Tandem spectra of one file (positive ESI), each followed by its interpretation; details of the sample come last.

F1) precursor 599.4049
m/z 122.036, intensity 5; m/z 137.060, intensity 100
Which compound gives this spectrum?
The ion is C35H55N2O6+. Estimated probability 0.97. CE 27.5.
Peaks: 137.060 C8H9O2+

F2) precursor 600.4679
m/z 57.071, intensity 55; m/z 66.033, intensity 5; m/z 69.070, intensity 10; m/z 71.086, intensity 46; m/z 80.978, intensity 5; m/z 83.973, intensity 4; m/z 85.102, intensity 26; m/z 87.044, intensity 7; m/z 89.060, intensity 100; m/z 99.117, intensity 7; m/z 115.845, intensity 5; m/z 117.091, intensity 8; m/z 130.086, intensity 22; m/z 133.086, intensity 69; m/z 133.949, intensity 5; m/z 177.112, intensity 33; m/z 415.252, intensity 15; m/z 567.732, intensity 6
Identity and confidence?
The ion is C30H66NO10+. Class: Organooxygen compounds. Estimated probability 1.00. CE 27.5.
Peaks: 57.071 C4H9+ | 69.070 C5H9+ | 71.086 C5H11+ | 85.102 C6H13+ | 87.044 C4H7O2+ | 89.060 C4H9O2+ | 99.117 C7H15+ | 117.091 C6H13O2+ | 133.086 C6H13O3+ | 177.112 C8H17O4+

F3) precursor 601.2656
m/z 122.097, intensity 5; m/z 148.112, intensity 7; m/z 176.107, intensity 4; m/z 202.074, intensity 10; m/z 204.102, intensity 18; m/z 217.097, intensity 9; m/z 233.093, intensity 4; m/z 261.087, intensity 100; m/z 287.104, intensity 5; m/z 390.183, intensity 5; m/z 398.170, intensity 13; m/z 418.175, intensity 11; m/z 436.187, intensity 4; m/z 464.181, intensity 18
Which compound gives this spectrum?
No confident match or formula. CE 27.5.

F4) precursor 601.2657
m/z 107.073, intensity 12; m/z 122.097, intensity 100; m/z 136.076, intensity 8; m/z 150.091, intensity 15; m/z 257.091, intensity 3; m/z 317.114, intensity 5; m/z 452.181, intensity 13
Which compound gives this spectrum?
Likely formula C33H36N4O7 ([M+H]+, ion C33H37N4O7+). Class: Tetrapyrroles and derivatives. Estimated probability 0.95. CE 27.5.
Peaks: 107.073 C7H9N+• | 122.097 C8H12N+ | 136.076 C8H10NO+ | 150.091 C9H12NO+ | 317.114 C16H17N2O5+ | 452.181 C24H26N3O6+

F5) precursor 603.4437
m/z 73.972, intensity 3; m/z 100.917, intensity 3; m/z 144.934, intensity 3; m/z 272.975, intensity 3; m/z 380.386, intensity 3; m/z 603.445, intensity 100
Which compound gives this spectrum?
No annotation. CE 27.5.

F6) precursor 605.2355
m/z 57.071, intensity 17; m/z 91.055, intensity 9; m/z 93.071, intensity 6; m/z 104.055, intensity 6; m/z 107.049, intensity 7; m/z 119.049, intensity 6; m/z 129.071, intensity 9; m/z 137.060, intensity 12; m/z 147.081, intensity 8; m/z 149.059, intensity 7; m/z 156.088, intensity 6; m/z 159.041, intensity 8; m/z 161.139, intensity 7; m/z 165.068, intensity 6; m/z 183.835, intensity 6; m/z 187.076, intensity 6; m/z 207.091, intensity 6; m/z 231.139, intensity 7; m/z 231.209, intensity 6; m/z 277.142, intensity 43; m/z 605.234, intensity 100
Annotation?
Unassigned. CE 27.5.

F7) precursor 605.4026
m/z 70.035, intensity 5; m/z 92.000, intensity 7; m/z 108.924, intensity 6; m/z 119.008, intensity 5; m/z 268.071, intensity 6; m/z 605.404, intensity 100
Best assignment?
Not annotated. CE 27.5.

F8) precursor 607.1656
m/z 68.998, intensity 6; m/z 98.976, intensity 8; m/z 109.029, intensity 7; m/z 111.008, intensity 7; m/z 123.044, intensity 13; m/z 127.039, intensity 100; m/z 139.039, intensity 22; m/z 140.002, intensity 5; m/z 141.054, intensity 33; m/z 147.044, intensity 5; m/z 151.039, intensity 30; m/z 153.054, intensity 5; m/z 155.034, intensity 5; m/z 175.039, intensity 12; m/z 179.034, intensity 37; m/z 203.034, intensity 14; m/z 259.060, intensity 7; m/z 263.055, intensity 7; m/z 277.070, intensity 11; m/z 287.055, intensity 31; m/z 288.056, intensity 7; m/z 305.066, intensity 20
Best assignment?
Likely formula C28H30O15 ([M+H]+, ion C28H31O15+). Estimated probability 0.77. CE 27.5.
Peaks: 68.998 C3HO2+ | 109.029 C6H5O2+ | 111.008 C5H3O3+ | 123.044 C7H7O2+ | 127.039 C6H7O3+ | 139.039 C7H7O3+ | 141.054 C7H9O3+ | 147.044 C9H7O2+ | 151.039 C8H7O3+ | 153.054 C8H9O3+ | 155.034 C7H7O4+ | 175.039 C10H7O3+ | 179.034 C9H7O4+ | 203.034 C11H7O4+ | 259.060 C14H11O5+ | 263.055 C13H11O6+ | 277.070 C14H13O6+ | 287.055 C15H11O6+ | 305.066 C15H13O7+

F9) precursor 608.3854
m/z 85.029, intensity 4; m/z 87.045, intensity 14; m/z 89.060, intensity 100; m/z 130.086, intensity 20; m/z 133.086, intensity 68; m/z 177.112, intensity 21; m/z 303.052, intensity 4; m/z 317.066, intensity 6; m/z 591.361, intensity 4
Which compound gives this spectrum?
The ion is C26H58NO14+. Class: Organooxygen compounds. Estimated probability 0.99. CE 27.5.
Peaks: 87.045 C4H7O2+ | 89.060 C4H9O2+ | 133.086 C6H13O3+ | 177.112 C8H17O4+

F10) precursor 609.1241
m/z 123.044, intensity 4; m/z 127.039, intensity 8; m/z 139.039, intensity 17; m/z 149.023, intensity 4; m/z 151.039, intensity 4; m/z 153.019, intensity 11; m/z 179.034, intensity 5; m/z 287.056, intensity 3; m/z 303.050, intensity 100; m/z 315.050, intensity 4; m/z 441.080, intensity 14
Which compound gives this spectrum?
Likely formula C30H24O14 ([M+H]+, ion C30H25O14+). Estimated probability 0.94. CE 27.5.
Structure candidates for C30H24O14 [M+H]+, most likely first: Oc1cc(O)c2c(c1)OC1(c3cc(O)c(O)c(O)c3)Oc3cc(O)c4c(c3C2C1O)OC(c1cc(O)c(O)c(O)c1)C(O)C4: 8% | Oc1cc(O)c2c(c1)OC1(c3cc(O)c(O)c(O)c3)Oc3cc4c(c(O)c3C2C1O)CC(O)C(c1cc(O)c(O)c(O)c1)O4: 8% | not listed: 84%
Peaks: 127.039 C6H7O3+ | 139.039 C7H7O3+ | 153.019 C7H5O4+ | 179.034 C9H7O4+ | 303.050 C15H11O7+ | 315.050 C16H11O7+

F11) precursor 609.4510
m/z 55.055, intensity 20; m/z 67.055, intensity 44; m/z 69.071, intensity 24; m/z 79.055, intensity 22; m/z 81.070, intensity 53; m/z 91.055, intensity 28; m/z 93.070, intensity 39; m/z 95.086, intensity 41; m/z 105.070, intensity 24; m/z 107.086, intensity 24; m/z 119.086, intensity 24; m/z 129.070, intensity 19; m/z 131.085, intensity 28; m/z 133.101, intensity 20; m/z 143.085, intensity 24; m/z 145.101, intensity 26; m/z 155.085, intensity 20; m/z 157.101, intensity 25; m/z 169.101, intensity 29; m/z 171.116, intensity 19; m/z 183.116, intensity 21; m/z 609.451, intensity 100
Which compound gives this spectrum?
The ion is C39H61O5+. Estimated probability 0.95. CE 27.5.
Peaks: 55.055 C4H7+ | 67.055 C5H7+ | 69.071 C5H9+ | 79.055 C6H7+ | 81.070 C6H9+ | 91.055 C7H7+ | 93.070 C7H9+ | 95.086 C7H11+ | 105.070 C8H9+ | 107.086 C8H11+ | 119.086 C9H11+ | 129.070 C10H9+ | 131.085 C10H11+ | 133.101 C10H13+ | 143.085 C11H11+ | 145.101 C11H13+ | 155.085 C12H11+ | 157.101 C12H13+ | 169.101 C13H13+ | 171.116 C13H15+ | 183.116 C14H15+ | 609.451 C39H61O5+ (precursor)

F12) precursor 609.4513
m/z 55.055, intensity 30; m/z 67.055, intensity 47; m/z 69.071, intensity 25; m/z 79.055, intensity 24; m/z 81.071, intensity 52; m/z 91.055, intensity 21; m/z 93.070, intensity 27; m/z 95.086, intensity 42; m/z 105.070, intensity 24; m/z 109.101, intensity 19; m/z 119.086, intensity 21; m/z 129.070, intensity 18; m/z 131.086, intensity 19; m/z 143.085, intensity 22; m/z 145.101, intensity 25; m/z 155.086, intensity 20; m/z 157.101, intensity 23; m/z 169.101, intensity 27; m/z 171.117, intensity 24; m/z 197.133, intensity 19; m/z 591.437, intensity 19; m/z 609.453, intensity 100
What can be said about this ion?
The ion is C39H61O5+. Estimated probability 0.95. CE 27.5.
Peaks: 55.055 C4H7+ | 67.055 C5H7+ | 69.071 C5H9+ | 79.055 C6H7+ | 81.071 C6H9+ | 91.055 C7H7+ | 93.070 C7H9+ | 95.086 C7H11+ | 105.070 C8H9+ | 109.101 C8H13+ | 119.086 C9H11+ | 129.070 C10H9+ | 131.086 C10H11+ | 143.085 C11H11+ | 145.101 C11H13+ | 155.086 C12H11+ | 157.101 C12H13+ | 169.101 C13H13+ | 171.117 C13H15+ | 197.133 C15H17+ | 609.453 C39H61O5+ (precursor)

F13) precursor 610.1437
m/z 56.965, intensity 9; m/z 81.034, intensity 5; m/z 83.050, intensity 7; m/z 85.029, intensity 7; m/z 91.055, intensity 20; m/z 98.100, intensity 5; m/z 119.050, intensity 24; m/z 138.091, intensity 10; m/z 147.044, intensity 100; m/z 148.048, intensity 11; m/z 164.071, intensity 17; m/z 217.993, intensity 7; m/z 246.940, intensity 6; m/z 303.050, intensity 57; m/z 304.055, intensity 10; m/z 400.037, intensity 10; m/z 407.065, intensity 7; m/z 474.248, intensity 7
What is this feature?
No annotation. CE 27.5.

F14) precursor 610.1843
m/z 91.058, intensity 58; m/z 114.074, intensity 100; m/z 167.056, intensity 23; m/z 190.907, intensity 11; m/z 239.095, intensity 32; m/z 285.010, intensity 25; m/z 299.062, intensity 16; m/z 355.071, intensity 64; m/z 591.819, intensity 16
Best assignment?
Unassigned. CE 27.5.

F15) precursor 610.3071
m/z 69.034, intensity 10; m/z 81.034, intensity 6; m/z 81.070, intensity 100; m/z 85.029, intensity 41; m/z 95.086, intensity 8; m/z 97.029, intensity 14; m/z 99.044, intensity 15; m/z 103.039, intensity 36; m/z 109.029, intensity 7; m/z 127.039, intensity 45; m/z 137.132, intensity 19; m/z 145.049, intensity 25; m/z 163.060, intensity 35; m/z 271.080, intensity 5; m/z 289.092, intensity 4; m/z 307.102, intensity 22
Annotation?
Likely formula C27H44O14 ([M+NH4]+, ion C27H48NO14+). Estimated probability 1.00. CE 27.5.
Peaks: 69.034 C4H5O+ | 81.034 C5H5O+ | 81.070 C6H9+ | 85.029 C4H5O2+ | 95.086 C7H11+ | 97.029 C5H5O2+ | 99.044 C5H7O2+ | 103.039 C4H7O3+ | 109.029 C6H5O2+ | 127.039 C6H7O3+ | 137.132 C10H17+ | 145.049 C6H9O4+ | 163.060 C6H11O5+ | 307.102 C12H19O9+

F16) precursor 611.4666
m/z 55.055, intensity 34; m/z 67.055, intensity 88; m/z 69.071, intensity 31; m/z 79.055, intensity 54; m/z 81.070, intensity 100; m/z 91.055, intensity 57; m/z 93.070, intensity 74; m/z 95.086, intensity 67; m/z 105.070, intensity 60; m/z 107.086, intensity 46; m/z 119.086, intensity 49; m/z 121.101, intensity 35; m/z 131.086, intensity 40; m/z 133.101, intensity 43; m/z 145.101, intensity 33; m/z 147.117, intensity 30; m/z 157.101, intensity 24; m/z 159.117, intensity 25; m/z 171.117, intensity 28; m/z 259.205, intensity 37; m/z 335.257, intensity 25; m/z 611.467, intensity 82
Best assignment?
The ion is C39H63O5+. Estimated probability 0.99. CE 27.5.
Peaks: 55.055 C4H7+ | 67.055 C5H7+ | 69.071 C5H9+ | 79.055 C6H7+ | 81.070 C6H9+ | 91.055 C7H7+ | 93.070 C7H9+ | 95.086 C7H11+ | 105.070 C8H9+ | 107.086 C8H11+ | 119.086 C9H11+ | 121.101 C9H13+ | 131.086 C10H11+ | 133.101 C10H13+ | 145.101 C11H13+ | 147.117 C11H15+ | 157.101 C12H13+ | 159.117 C12H15+ | 171.117 C13H15+ | 611.467 C39H63O5+ (precursor)

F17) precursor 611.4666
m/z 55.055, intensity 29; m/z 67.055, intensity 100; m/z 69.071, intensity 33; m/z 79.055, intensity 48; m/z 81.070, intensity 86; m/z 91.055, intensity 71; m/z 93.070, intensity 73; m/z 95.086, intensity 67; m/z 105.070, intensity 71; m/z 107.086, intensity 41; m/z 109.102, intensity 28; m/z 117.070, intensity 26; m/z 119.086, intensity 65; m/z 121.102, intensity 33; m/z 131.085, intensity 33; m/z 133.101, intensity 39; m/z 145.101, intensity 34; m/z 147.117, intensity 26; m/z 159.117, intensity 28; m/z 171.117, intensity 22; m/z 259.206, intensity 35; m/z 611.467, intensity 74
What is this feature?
The ion is C39H63O5+. Estimated probability 0.99. CE 27.5.
Peaks: 55.055 C4H7+ | 67.055 C5H7+ | 69.071 C5H9+ | 79.055 C6H7+ | 81.070 C6H9+ | 91.055 C7H7+ | 93.070 C7H9+ | 95.086 C7H11+ | 105.070 C8H9+ | 107.086 C8H11+ | 109.102 C8H13+ | 117.070 C9H9+ | 119.086 C9H11+ | 121.102 C9H13+ | 131.085 C10H11+ | 133.101 C10H13+ | 145.101 C11H13+ | 147.117 C11H15+ | 159.117 C12H15+ | 171.117 C13H15+ | 259.206 C18H27O+ | 611.467 C39H63O5+ (precursor)

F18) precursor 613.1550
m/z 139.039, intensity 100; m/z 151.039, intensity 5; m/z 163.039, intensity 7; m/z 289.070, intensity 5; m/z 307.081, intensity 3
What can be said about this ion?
The ion is C30H29O14+. Class: Flavonoids. Estimated probability 1.00. CE 27.5.
Structure candidates for C15H14O7 [2M+H]+, most likely first: Epigallocatechin, Oc1cc(O)c2c(c1)OC(c1cc(O)c(O)c(O)c1)C(O)C2: 30% | not listed: 70%
Peaks: 139.039 C7H7O3+ | 151.039 C8H7O3+ | 163.039 C9H7O3+

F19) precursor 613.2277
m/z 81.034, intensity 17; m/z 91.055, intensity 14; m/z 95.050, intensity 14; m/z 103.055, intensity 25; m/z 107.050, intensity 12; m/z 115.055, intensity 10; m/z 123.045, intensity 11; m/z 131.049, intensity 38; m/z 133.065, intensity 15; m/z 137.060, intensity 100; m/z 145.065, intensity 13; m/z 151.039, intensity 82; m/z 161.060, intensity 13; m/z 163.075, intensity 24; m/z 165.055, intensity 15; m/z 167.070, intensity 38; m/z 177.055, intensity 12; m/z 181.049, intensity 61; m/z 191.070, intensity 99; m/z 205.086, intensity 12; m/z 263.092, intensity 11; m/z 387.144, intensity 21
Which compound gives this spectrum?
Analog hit: HDPP-syringaresinol | COc1cc(C(=O)C(CO)Oc2c(OC)cc(C3OCC4C(c5cc(OC)c(O)c(OC)c5)OCC34)cc2OC)cc(OC)c1O | [M+H]+ | delta -30.0106 | -CH2O. Ion C32H37O12+, neutral C32H36O12. The link is tentative. CE 27.5.
Peaks: 81.034 C5H5O+ | 103.055 C8H7+ | 107.050 C7H7O+ | 115.055 C9H7+ | 123.045 C7H7O2+ | 131.049 C9H7O+ | 133.065 C9H9O+ | 137.060 C8H9O2+ | 145.065 C10H9O+ | 151.039 C8H7O3+ | 161.060 C10H9O2+ | 163.075 C10H11O2+ | 165.055 C9H9O3+ | 167.070 C9H11O3+ | 177.055 C10H9O3+ | 181.049 C9H9O4+ | 191.070 C11H11O3+ | 205.086 C12H13O3+ | 263.092 C14H15O5+ | 387.144 C21H23O7+

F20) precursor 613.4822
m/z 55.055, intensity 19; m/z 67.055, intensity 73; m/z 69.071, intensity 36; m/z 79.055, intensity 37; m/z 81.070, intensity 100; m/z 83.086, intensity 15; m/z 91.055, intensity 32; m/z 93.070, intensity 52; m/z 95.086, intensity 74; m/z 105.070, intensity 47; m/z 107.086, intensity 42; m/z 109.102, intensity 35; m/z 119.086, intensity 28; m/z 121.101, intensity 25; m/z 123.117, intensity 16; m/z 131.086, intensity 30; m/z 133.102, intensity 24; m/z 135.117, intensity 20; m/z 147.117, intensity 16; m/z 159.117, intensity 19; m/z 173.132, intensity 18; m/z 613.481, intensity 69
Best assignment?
Likely formula C39H64O5 ([M+H]+, ion C39H65O5+). Class: Glycerolipids. Estimated probability 0.96. CE 27.5.
Peaks: 55.055 C4H7+ | 67.055 C5H7+ | 69.071 C5H9+ | 79.055 C6H7+ | 81.070 C6H9+ | 83.086 C6H11+ | 91.055 C7H7+ | 93.070 C7H9+ | 95.086 C7H11+ | 105.070 C8H9+ | 107.086 C8H11+ | 109.102 C8H13+ | 119.086 C9H11+ | 121.101 C9H13+ | 123.117 C9H15+ | 131.086 C10H11+ | 133.102 C10H13+ | 135.117 C10H15+ | 147.117 C11H15+ | 159.117 C12H15+ | 173.132 C13H17+ | 613.481 C39H65O5+ (precursor)

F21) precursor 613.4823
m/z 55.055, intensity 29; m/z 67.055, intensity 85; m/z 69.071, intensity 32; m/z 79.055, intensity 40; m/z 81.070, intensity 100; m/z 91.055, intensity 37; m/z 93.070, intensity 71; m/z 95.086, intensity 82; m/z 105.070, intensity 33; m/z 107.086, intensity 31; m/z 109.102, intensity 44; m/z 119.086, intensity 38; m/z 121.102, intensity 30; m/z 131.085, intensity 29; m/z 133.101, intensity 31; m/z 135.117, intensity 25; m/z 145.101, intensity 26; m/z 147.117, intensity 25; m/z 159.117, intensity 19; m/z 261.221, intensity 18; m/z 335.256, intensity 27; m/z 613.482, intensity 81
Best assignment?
Likely formula C39H64O5 ([M+H]+, ion C39H65O5+). Class: Glycerolipids. Estimated probability 0.97. CE 27.5.
Peaks: 55.055 C4H7+ | 67.055 C5H7+ | 69.071 C5H9+ | 79.055 C6H7+ | 81.070 C6H9+ | 91.055 C7H7+ | 93.070 C7H9+ | 95.086 C7H11+ | 105.070 C8H9+ | 107.086 C8H11+ | 109.102 C8H13+ | 119.086 C9H11+ | 121.102 C9H13+ | 131.085 C10H11+ | 133.101 C10H13+ | 135.117 C10H15+ | 145.101 C11H13+ | 147.117 C11H15+ | 159.117 C12H15+ | 261.221 C18H29O+ | 613.482 C39H65O5+ (precursor)

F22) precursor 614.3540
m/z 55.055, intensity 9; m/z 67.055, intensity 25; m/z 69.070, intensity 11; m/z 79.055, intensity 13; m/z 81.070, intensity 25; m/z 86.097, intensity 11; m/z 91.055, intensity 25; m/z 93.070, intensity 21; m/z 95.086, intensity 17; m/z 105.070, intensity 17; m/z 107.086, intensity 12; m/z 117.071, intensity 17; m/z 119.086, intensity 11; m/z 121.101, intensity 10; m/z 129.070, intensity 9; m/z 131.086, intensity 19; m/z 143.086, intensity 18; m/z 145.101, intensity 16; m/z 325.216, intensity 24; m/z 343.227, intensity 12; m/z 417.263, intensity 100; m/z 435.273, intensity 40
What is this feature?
Likely formula C31H48O11 ([M+NH4]+, ion C31H52NO11+). Estimated probability 0.96. CE 27.5.
Peaks: 55.055 C4H7+ | 67.055 C5H7+ | 69.070 C5H9+ | 79.055 C6H7+ | 81.070 C6H9+ | 91.055 C7H7+ | 93.070 C7H9+ | 95.086 C7H11+ | 105.070 C8H9+ | 107.086 C8H11+ | 117.071 C9H9+ | 119.086 C9H11+ | 121.101 C9H13+ | 129.070 C10H9+ | 131.086 C10H11+ | 143.086 C11H11+ | 145.101 C11H13+ | 325.216 C22H29O2+ | 343.227 C22H31O3+ | 417.263 C25H37O5+

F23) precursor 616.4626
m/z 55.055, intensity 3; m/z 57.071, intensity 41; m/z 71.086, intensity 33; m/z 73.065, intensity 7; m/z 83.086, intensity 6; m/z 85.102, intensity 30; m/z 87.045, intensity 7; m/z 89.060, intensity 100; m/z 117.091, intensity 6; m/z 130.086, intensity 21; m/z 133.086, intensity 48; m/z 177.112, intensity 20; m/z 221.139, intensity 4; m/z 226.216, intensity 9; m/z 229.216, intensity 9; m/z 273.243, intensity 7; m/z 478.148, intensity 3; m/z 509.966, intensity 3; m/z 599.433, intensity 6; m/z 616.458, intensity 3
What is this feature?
The ion is C30H66NO11+. Class: Organooxygen compounds. Estimated probability 0.99. CE 27.5.
Peaks: 57.071 C4H9+ | 71.086 C5H11+ | 73.065 C4H9O+ | 83.086 C6H11+ | 85.102 C6H13+ | 87.045 C4H7O2+ | 89.060 C4H9O2+ | 117.091 C6H13O2+ | 133.086 C6H13O3+ | 177.112 C8H17O4+ | 226.216 C14H28NO+ | 229.216 C14H29O2+ | 273.243 C16H33O3+ | 616.458 C30H66NO11+ (precursor)

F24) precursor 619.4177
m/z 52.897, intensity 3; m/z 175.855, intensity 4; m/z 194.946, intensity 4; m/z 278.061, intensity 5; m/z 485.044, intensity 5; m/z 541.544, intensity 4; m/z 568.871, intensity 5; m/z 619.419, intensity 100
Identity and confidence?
No annotation. CE 27.5.

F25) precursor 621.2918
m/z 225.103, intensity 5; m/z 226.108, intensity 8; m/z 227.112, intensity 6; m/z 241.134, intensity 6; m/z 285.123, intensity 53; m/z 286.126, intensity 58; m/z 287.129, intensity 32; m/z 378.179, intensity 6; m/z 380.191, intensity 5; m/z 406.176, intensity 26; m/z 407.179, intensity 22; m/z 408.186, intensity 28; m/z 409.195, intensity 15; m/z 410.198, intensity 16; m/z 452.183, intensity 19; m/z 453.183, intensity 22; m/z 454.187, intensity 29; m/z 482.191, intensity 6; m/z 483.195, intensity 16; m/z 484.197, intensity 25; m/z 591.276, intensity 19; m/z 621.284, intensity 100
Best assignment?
No annotation. CE 27.5.

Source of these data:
Species named by the depositors: Ginkgo biloba
Acquired on: Q Exactive
Data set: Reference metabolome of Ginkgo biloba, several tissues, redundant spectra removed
